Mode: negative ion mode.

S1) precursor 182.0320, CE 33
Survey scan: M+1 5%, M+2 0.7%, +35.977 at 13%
139.0262  100 <C4H3N4O2- loss of HNCO>; 182.0318  50 <precursor>; 96.0204  48 <C3H2N3O- loss of C2H2N2O2>; 69.0094  19 <C2HN2O- loss of C3H3N3O2>; 111.0313  4; 112.0153  4 <C3H2N3O2- loss of C2H2N2O>
Result: C5H4N5O3-; most likely C5H5N5O3 as [M-H]-. No structure assigned. Retention 344 s.
Chance of each structure for C5H5N5O3 [M-H]-: Spiroiminodihydantoin, NC1=NC2(NC(=O)NC2=O)C(=O)N1, p=0.21; 5-amino-3,7-dihydropurine-2,6,8-trione, NC12NC(=O)N=C1NC(=O)NC2=O, p=0.09; 2-amino-4-hydroxy-1,9-dihydropurine-6,8-dione, NC1=NC2(O)NC(=O)N=C2C(=O)N1, p=0.06; other, p=0.64

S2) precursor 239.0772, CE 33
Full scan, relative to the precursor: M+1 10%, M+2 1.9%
59.0138  100 <C2H3O2- loss of C6H12O6>; 202.0788  39; 179.0560  30 <C6H11O6- loss of C2H4O2>; 203.0865  21; 223.0283  11; 161.0458  6 <C6H9O5- loss of C2H6O3>; 239.0763  5 <precursor>; 201.0711  4; 87.0090  3
Result: Ion formula C8H15O8-; adduct and structure open. Retention 424 s.

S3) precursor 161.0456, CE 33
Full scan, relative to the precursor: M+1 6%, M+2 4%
161.0458  100 <precursor>; 57.0346  96 <C3H5O- loss of C3H4O4>; 99.0452  85 <C5H7O2- loss of CH2O3>; 101.0247  34 <C4H5O3- loss of C2H4O2>; 59.0140  21 <C2H3O2- loss of C4H6O3>; 145.0268  12; 116.9180  10; 116.9288  9
Result: Ion formula C6H9O5-; adduct and structure open. Likely class: Fatty Acyls. Retention 406 s.

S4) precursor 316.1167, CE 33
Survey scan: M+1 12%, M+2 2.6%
242.0796  100 <C7H17NO6P- from *[N+](C)(C)CCOP(=O)([O-])OCC(O)CO>; 202.0788  47; 59.0138  45 <C2H3O2->; 78.9590  24 <O3P- metaphosphate>; 203.0860  16; 168.0433  13 <C4H11NO4P- loss of C6H12O4>; 316.1163  11 <precursor>; 61.9883  8; 201.0716  7; 244.2347  4
Result: [M+CH3COO]- of C8H20NO6P: Glycero-3-phosphocholine, C[N+](C)(C)CCOP(=O)([O-])OCC(O)CO. Likely class: Glycerophospholipids. Retention 417 s.
Chance of each structure for C8H20NO6P [M+CH3COO]-: Glycero-3-phosphocholine, C[N+](C)(C)CCOP(=O)([O-])OCC(O)CO, p=0.94; other, p=0.06

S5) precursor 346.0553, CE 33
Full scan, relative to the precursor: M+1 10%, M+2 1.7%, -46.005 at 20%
78.9591  100 <O3P->; 346.0553  92 <precursor>; 96.9697  30 <H2O4P->; 134.0473  17 <C5H4N5->; 202.0794  13; 203.0859  8; 211.0002  4
Result: adenosine 5'-monophosphate, C10H14N5O7P, [M-H]-, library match (level 2). SMILES Nc1ncnc2c1ncn2C1OC(COP(=O)(O)O)C(O)C1O Could also be 3'-AMP (Nc1ncnc2c1ncn2C1OC(CO)C(OP(=O)(O)O)C1O). (Nucleosides, nucleotides, and analogues > Purine nucleotides). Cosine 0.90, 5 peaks. Retention 483 s.

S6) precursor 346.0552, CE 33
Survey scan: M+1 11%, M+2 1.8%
78.9590  100 <O3P->; 346.0554  97 <precursor>; 96.9696  30 <H2O4P->; 134.0470  16 <C5H4N5->; 211.0009  4 <C5H8O7P- loss of C5H5N5>; 202.0784  3
Result: [M-H]-, C10H14N5O7P, Nc1ncnc2c1ncn2C1OC(COP(=O)(O)O)C(O)C1O, adenosine 5'-monophosphate [level 2] The isomer 3'-AMP (Nc1ncnc2c1ncn2C1OC(CO)C(OP(=O)(O)O)C1O) fits about as well. Belongs to Nucleosides, nucleotides, and analogues / Purine nucleotides. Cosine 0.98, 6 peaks. Retention 455 s.

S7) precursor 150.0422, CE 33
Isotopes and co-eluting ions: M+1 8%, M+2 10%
150.0421  100 <precursor>; 80.0254  9 <C3H2N3- loss of C2H2N2O>; 123.0310  6 <C4H3N4O- loss of HCN>; 106.0180  4; 127.9192  3
Result: C5H4N5O-; most likely C5H5N5O as [M-H]-. No structure assigned. Retention 390 s.
Chance of each structure for C5H5N5O [M-H]-: 8-Oxo-adenine, Nc1ncnc2nc(O)[nH]c12, p=0.34; 4,6-dihydro-3H-pyrimido[5,4-e][1,2,4]triazin-5-one, O=c1[nH]cnc2c1NCN=N2, p=0.04; N-(5-amino-1H-imidazol-4-yl)-1-cyanoformamide, N#CC(=O)Nc1nc[nH]c1N, p=0.03; other, p=0.59

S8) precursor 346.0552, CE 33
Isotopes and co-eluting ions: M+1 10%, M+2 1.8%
78.9591  100 <O3P->; 346.0555  97 <precursor>; 96.9697  31 <H2O4P->; 134.0473  15 <C5H4N5->; 211.0012  4 <C5H8O7P- loss of C5H5N5>
Result: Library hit: adenosine 5'-monophosphate; C10H14N5O7P; [M-H]-; OP(=O)(O)OCC1OC(n2cnc3c(N)ncnc32)C(O)C1O. The isomer 3'-AMP (Nc1ncnc2c1ncn2C1OC(CO)C(OP(=O)(O)O)C1O) fits about as well. (Purine nucleotides). Retention 466 s.

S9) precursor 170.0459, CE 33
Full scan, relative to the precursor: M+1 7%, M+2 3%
88.0039  100 <C2H2NO3- loss of C5H6O>; 96.0457  75 <C5H6NO- loss of C2H2O3>; 170.0460  36 <precursor>; 84.0352  24; 136.8653  21; 128.8620  21
Result: Ion formula C7H8NO4-; adduct and structure open. Retention 340 s.
Chance of each structure for C7H9NO4 [M-H]-: 2-((N-methylformamido)methylene)-5-hydroxybutanolactone, CN(C=O)C=C1CC(O)OC1=O, p=0.07; 2-[2-(2-hydroxyethyl)-1,3-oxazol-4-yl]acetic acid, O=C(O)Cc1coc(CCO)n1, p=0.03; other, p=0.90

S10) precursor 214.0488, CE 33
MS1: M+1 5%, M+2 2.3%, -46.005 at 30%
214.0489  100 <precursor>; 78.9592  57 <O3P- loss of C5H13NO3>; 140.0120  34 <C2H7NO4P- loss of C3H6O2>; 152.9962  20 <C3H6O5P- loss of C2H7NO>; 202.0788  20; 203.0866  10; 201.0710  3; 61.9885  3
Result: Ion formula C5H13NO6P-; adduct and structure open. Retention 413 s.

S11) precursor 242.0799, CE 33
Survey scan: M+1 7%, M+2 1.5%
242.0795  100 <precursor>; 78.9589  79 <O3P- loss of C7H17NO3>; 168.0430  29 <C4H11NO4P- loss of C3H6O2>; 202.0788  24; 152.9962  11 <C3H6O5P- loss of C4H11NO>; 203.0874  10; 61.9883  3
Result: Ion formula C7H17NO6P-; adduct and structure open. Retention 415 s.

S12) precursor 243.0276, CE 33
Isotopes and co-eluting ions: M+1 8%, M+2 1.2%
78.9591  100 <O3P- loss of C6H12O5>; 243.0275  69 <precursor>; 202.0781  21; 203.0859  6; 96.9704  4 <H2O4P- loss of C6H10O4>; 86.0801  3
Result: C6H12O8P-; most likely C6H13O8P as [M-H]-. No structure assigned. Retention 502 s.

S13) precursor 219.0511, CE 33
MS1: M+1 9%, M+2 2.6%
111.0088  100 <C5H3O3- loss of C3H8O4>; 87.0087  48 <C3H3O3- loss of C5H8O4>; 219.0510  31 <precursor>; 202.0797  18; 157.0509  14 <C7H9O4- loss of CH2O3>; 203.0867  11; 173.0096  9 <C6H5O6- loss of C2H6O>; 67.0191  7 <C4H3O- loss of C4H8O6>; 59.0140  7 <C2H3O2- loss of C6H8O5>; 78.9591  6; 176.9910  3; 161.0653  3; 52.0762  3; 151.1859  3; 59.0176  3
Result: C8H11O7-; most likely C8H12O7 as [M-H]-. No structure assigned. Likely class: Carboxylic acids and derivatives. Retention 484 s.

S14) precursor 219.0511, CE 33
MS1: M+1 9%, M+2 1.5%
111.0089  100 <C5H3O3- loss of C3H8O4>; 202.0788  71; 87.0088  50 <C3H3O3- loss of C5H8O4>; 219.0510  37 <precursor>; 203.0869  34; 96.9601  24; 157.0504  17 <C7H9O4- loss of CH2O3>; 98.9559  13; 162.9162  8; 201.0714  8; 173.0104  7; 87.0453  6 <C4H7O2- loss of C4H4O5>; 59.0139  6 <C2H3O2- loss of C6H8O5>; 67.0191  5 <C4H3O- loss of C4H8O6>; 57.0346  4
Result: C8H11O7-; most likely C8H12O7 as [M-H]-. No structure assigned. Likely class: Carboxylic acids and derivatives. Retention 475 s.

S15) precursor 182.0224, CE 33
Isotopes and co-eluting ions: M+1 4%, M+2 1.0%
182.0221  100 <precursor>; 78.9591  81 <O3P- loss of C4H9NO2>; 138.9804  22 <C2H4O5P- loss of C2H5N>; 140.0118  13 <C2H7NO4P- loss of C2H2O>; 120.9695  11 <C2H2O4P- loss of C2H7NO>; 114.9729  5
Result: Ion formula C4H9NO5P-; adduct and structure open. Retention 424 s.

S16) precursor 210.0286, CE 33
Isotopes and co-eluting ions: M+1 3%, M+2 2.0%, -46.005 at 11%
78.9590  100 <O3P- loss of C4H9N3O2>; 202.0788  31; 203.0874  19; 96.9699  6 <H2O4P- loss of C4H7N3O>; 210.0291  4 <precursor>; 201.0718  3
Result: Ion formula C4H9N3O5P-; adduct and structure open. Likely class: Carboxylic acids and derivatives. Retention 494 s.

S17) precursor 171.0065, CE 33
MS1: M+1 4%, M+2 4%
78.9591  100 <O3P- loss of C3H8O3>; 171.0061  44 <precursor>; 96.9699  10 <H2O4P- loss of C3H6O2>; 60.0522  4; 141.9440  4
Result: Ion formula C3H8O6P-; adduct and structure open. Retention 478 s.

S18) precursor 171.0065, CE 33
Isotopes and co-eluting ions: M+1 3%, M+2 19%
78.9591  100 <O3P- loss of C3H8O3>; 171.0060  43 <precursor>; 96.9698  5 <H2O4P- loss of C3H6O2>
Result: C3H8O6P-; most likely C3H9O6P as [M-H]-. No structure assigned. Retention 483 s.
Chance of each structure for C3H9O6P [M-H]-: Glycerol 2-phosphate, O=P(O)(O)OC(CO)CO, p=0.30; Glycerol 3-phosphate, O=P(O)(O)OCC(O)CO, p=0.09; 1,1-dihydroxypropan-2-yl dihydrogen phosphate, CC(OP(=O)(O)O)C(O)O, p=0.05; other, p=0.56

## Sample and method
Acquired on: Thermo Orbitrap Exploris 120
Run type: pooled QC
This injection: material: Colon; chromatography: HILIC; ACQUITY UPLC BEH Amide (150 x 2.1 mm, 1.7 μm)
Title: The colon tissues from TIGARf/f mice,DSS-induced TIGARf/f mice,TIGARf/fVil1-Cre mice and DSS-induced TIGARf/fVil1-Cre mice
